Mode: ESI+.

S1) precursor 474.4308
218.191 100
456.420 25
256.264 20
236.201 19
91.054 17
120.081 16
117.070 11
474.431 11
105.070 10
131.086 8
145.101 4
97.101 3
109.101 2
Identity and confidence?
Ion C31H56NO2+, likely [M+H]+ of C31H55NO2; structure open. Confidence 0.93. It comes off at 9.5 min.
Peak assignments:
  474.431 = C31H56NO2+ (precursor)
  456.420 = C31H54NO+ loss of H2O
  256.264 = C16H34NO+
  236.201 = C15H26NO+
  218.191 = C15H24N+
  131.086 = C10H11+
  120.081 = C8H10N+
  117.070 = C9H9+
  105.070 = C8H9+
  91.054 = C7H7+

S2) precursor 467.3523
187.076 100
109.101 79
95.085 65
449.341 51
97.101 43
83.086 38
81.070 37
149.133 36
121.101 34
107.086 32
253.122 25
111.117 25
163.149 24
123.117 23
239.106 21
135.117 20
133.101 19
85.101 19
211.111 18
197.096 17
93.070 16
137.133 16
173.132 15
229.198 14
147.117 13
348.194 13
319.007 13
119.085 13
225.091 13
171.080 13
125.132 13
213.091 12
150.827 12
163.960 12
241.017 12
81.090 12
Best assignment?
Composition C31H47O3+; not identified further. Confidence 1.00. It comes off at 9.6 min.
Peak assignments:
  449.341 = C31H45O2+ loss of H2O
  239.106 = C16H15O2+
  225.091 = C15H13O2+
  213.091 = C14H13O2+
  211.111 = C15H15O+
  197.096 = C14H13O+
  187.076 = C12H11O2+
  173.132 = C13H17+
  171.080 = C12H11O+
  163.149 = C12H19+
  149.133 = C11H17+
  147.117 = C11H15+
  137.133 = C10H17+
  135.117 = C10H15+
  133.101 = C10H13+
  125.132 = C9H17+
  123.117 = C9H15+
  121.101 = C9H13+
  119.085 = C9H11+
  111.117 = C8H15+
  109.101 = C8H13+
  107.086 = C8H11+
  97.101 = C7H13+
  95.085 = C7H11+
  93.070 = C7H9+
  85.101 = C6H13+
  83.086 = C6H11+
  81.070 = C6H9+

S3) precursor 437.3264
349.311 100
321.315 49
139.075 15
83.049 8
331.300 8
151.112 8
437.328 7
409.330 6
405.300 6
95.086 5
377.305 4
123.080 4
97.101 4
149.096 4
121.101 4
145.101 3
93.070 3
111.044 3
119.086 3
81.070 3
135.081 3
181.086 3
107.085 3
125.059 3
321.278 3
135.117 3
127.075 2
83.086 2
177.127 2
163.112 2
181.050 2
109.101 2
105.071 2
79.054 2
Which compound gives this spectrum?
Tentative composition C26H45O5+. Confidence 0.78. It comes off at 9.6 min.
Peak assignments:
  437.328 = C26H45O5+ (precursor)
  409.330 = C25H45O4+ loss of CO
  405.300 = C25H41O4+ loss of CH4O
  377.305 = C24H41O3+ loss of C2H4O2
  349.311 = C23H41O2+ loss of C3H4O3
  331.300 = C23H39O+
  321.315 = C22H41O+
  151.112 = C10H15O+
  139.075 = C8H11O2+
  123.080 = C8H11O+
  95.086 = C7H11+
  83.049 = C5H7O+

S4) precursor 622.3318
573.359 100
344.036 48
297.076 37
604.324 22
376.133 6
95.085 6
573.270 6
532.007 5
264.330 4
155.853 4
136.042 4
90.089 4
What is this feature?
Best formula C33H44FN7O2S as [M+H]+; not identified further. It comes off at 9.6 min.
Peak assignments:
  604.324 = C33H43FN7OS+ loss of H2O
  573.359 = C33H44FN7O+•
  344.036 = C13H7FN7O2S+
  95.085 = C7H11+

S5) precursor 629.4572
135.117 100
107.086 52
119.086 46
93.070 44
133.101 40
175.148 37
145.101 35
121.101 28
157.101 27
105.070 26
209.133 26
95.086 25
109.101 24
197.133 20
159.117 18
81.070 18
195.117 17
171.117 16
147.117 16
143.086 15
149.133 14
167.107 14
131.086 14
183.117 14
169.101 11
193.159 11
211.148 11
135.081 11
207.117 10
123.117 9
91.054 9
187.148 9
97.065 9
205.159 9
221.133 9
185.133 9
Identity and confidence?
Level 3: related to the [M+H]+ ion of Antheraxanthin, CC(C=CC=C(C)C=CC1=C(C)CC(O)CC1(C)C)=CC=CC=C(C)C=CC=C(C)C=CC12OC1(C)CC(O)CC2(C)C, with +C2H4O (+44.0262 Da). Formula C42H60O4, [M+H]+. The link is tentative. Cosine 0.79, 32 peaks. It comes off at 9.7 min.
Peak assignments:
  221.133 = C17H17+
  211.148 = C16H19+
  209.133 = C16H17+
  207.117 = C16H15+
  205.159 = C14H21O+
  197.133 = C15H17+
  195.117 = C15H15+
  187.148 = C14H19+
  185.133 = C14H17+
  183.117 = C14H15+
  175.148 = C13H19+
  171.117 = C13H15+
  169.101 = C13H13+
  167.107 = C10H15O2+
  159.117 = C12H15+
  157.101 = C12H13+
  147.117 = C11H15+
  145.101 = C11H13+
  143.086 = C11H11+
  135.117 = C10H15+
  133.101 = C10H13+
  131.086 = C10H11+
  121.101 = C9H13+
  119.086 = C9H11+
  109.101 = C8H13+
  107.086 = C8H11+
  105.070 = C8H9+
  95.086 = C7H11+
  93.070 = C7H9+

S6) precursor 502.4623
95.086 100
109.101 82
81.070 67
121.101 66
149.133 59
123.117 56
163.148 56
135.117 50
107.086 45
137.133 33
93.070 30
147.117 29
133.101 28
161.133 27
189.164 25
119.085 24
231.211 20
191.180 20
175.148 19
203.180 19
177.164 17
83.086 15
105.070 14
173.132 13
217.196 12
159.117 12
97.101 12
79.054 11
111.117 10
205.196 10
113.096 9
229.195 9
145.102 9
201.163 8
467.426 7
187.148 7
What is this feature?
Ion C33H60NO2+, likely [M+NH4]+ of C33H56O2; structure open. Confidence 0.98. It comes off at 9.7 min.
Peak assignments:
  467.426 = C33H55O+ loss of H2O + NH3
  231.211 = C17H27+
  229.195 = C17H25+
  217.196 = C16H25+
  205.196 = C15H25+
  203.180 = C15H23+
  201.163 = C15H21+
  191.180 = C14H23+
  189.164 = C14H21+
  187.148 = C14H19+
  177.164 = C13H21+
  175.148 = C13H19+
  173.132 = C13H17+
  163.148 = C12H19+
  161.133 = C12H17+
  159.117 = C12H15+
  149.133 = C11H17+
  147.117 = C11H15+
  145.102 = C11H13+
  137.133 = C10H17+
  135.117 = C10H15+
  133.101 = C10H13+
  123.117 = C9H15+
  121.101 = C9H13+
  119.085 = C9H11+
  113.096 = C7H13O+
  111.117 = C8H15+
  109.101 = C8H13+
  107.086 = C8H11+
  105.070 = C8H9+
  97.101 = C7H13+
  95.086 = C7H11+
  93.070 = C7H9+
  83.086 = C6H11+
  81.070 = C6H9+
  79.054 = C6H7+

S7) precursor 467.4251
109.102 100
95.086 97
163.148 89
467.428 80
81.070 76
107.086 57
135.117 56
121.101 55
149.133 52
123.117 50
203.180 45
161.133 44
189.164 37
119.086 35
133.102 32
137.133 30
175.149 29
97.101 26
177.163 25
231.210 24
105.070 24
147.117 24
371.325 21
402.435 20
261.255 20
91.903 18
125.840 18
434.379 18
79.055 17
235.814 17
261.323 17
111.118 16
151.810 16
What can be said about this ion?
Composition C33H55O+; not identified further. Confidence 0.99. It comes off at 9.7 min.
Peak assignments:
  467.428 = C33H55O+ (precursor)
  203.180 = C15H23+
  189.164 = C14H21+
  177.163 = C13H21+
  175.149 = C13H19+
  163.148 = C12H19+
  161.133 = C12H17+
  149.133 = C11H17+
  147.117 = C11H15+
  137.133 = C10H17+
  135.117 = C10H15+
  133.102 = C10H13+
  123.117 = C9H15+
  121.101 = C9H13+
  119.086 = C9H11+
  111.118 = C8H15+
  109.102 = C8H13+
  107.086 = C8H11+
  105.070 = C8H9+
  97.101 = C7H13+
  95.086 = C7H11+
  81.070 = C6H9+
  79.055 = C6H7+

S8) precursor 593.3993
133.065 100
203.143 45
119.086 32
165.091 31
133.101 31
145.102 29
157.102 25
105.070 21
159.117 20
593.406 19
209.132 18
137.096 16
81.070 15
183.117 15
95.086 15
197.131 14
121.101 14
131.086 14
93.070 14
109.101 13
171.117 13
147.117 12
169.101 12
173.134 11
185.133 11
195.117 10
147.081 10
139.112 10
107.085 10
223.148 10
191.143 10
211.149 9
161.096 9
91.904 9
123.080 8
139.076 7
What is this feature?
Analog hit: Canthaxanthin (Euglenanone) | CC(C=CC=C(C)C=CC1=C(C)C(=O)CCC1(C)C)=CC=CC=C(C)C=CC=C(C)C=CC1=C(C)C(=O)CCC1(C)C | [M+H]+ | delta +27.9949 | +CO. So [M+H]+ of C41H52O3. The formula is firmer than the structure. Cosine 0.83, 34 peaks. It comes off at 9.8 min.
Peak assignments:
  593.406 = C41H53O3+ (precursor)
  223.148 = C17H19+
  211.149 = C16H19+
  209.132 = C16H17+
  203.143 = C14H19O+
  195.117 = C15H15+
  191.143 = C13H19O+
  185.133 = C14H17+
  183.117 = C14H15+
  171.117 = C13H15+
  169.101 = C13H13+
  165.091 = C10H13O2+
  161.096 = C11H13O+
  159.117 = C12H15+
  157.102 = C12H13+
  147.117 = C11H15+
  147.081 = C10H11O+
  145.102 = C11H13+
  139.112 = C9H15O+
  137.096 = C9H13O+
  133.101 = C10H13+
  133.065 = C9H9O+
  131.086 = C10H11+
  123.080 = C8H11O+
  121.101 = C9H13+
  119.086 = C9H11+
  109.101 = C8H13+
  107.085 = C8H11+
  105.070 = C8H9+
  95.086 = C7H11+
  93.070 = C7H9+
  81.070 = C6H9+

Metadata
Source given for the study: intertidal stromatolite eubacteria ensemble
MS platform: Q Exactive
Preparation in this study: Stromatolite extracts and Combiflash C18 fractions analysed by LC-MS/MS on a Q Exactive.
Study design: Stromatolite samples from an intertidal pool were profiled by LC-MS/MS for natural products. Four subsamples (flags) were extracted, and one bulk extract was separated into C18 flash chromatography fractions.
Sample: setting: intertidal pool
Data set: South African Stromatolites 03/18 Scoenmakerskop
